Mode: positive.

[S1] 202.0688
161.0964	87
169.0889	50
188.0532	999	C11H10NS+
202.0688	454	precursor
What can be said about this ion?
Composition C12H12NS+; not identified further. RT 30.0 min.

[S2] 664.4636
57.0708	464	C4H9+
87.0448	218	C4H7O2+
89.0604	999	C4H9O2+
121.0653	196	C8H9O+
133.0863	508	C6H13O3+
147.0807	129	C10H11O+
165.0913	129	C10H13O2+
203.0767	126
233.1904	330	C16H25O+
277.2166	321	C18H29O2+
Identity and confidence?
Likely formula C34H62O11 ([M+NH4]+, ion C34H66NO11+). RT 30.1 min.
Candidates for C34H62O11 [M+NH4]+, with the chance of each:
Oxtoxynol-10, CC(C)(C)CC(C)(C)c1ccc(OCCOCCOCCOCCOCCOCCOCCOCCOCCOCCO)cc1 (0.48)
CCCCCCCCc1ccc(OCCOCCOCCOCCOCCOCCOCCOCCOCCOCCO)cc1 (0.10)
none of these (0.42)

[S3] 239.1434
119.0860	999	C9H11+
120.0893	65
What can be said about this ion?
Composition C17H19O+; not identified further. RT 30.1 min.

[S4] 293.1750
57.0708	223	C4H9+
71.0863	115	C5H11+
85.1019	66	C6H13+
119.0861	76	C9H11+
149.0237	515	C8H5O3+
161.0964	241	C11H13O+
165.0549	93	C9H9O3+
175.1123	56	C12H15O+
203.1071	458	C13H15O2+
221.1177	999	C13H17O3+
Best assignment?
Likely formula C17H24O4 ([M+H]+, ion C17H25O4+). Likely class: Benzene and substituted derivatives. RT 30.1 min.
Candidates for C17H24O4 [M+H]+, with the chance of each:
monoisononyl phthalate, CC(C)CCCCCCOC(=O)c1ccccc1C(=O)O (0.11)
2-nonoxycarbonylbenzoic acid, CCCCCCCCCOC(=O)c1ccccc1C(=O)O (0.09)
none of these (0.80)

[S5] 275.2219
57.0708	999	C4H9+
71.0863	715	C5H11+
81.0706	314	C6H9+
83.0862	415	C6H11+
85.1019	568	C6H13+
95.0862	768	C7H11+
97.1018	360	C7H13+
109.1017	654	C8H13+
199.1697	330	C12H23O2+
257.2116	371	C15H29O3+
What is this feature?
[M+H]+ of MG 12:0, C15H30O4. RT 30.1 min.

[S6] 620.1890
89.0605	67	C4H9O2+
170.0967	245
174.0917	233
234.0586	205
236.0616	249
251.0852	999
252.0855	109	C10H13F3NO3+
368.1197	151
370.1114	393
602.1789	121	C28H32ClF3NO8+
Identity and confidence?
Formula C28H33ClF3NO9 ([M+H]+), rings plus double bonds: 11. No structure assigned. RT 30.2 min.

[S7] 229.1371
57.0708	159	C4H9+
58.0660	30	C3H8N+
74.0067	69	C2H4NS+
100.0764	23	C5H10NO+
116.0534	60	C5H10NS+
117.0124	25	C3H5N2OS+
156.1386	120	C9H18NO+
172.1157	47	C9H18NS+
173.0747	174	C7H13N2OS+
229.1374	999	precursor
Best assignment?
Likely formula C11H20N2OS ([M+H]+, ion C11H21N2OS+). RT 30.2 min.

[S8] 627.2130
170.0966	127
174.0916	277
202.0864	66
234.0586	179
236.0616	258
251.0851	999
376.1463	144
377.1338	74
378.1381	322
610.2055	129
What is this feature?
Best formula C28H28F2N8O7 as [M+H]+; not identified further. RT 30.3 min.

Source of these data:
Source given for the study: environmental samples
Method: amino acid targeted analysis
Material: fracking fluid
Project: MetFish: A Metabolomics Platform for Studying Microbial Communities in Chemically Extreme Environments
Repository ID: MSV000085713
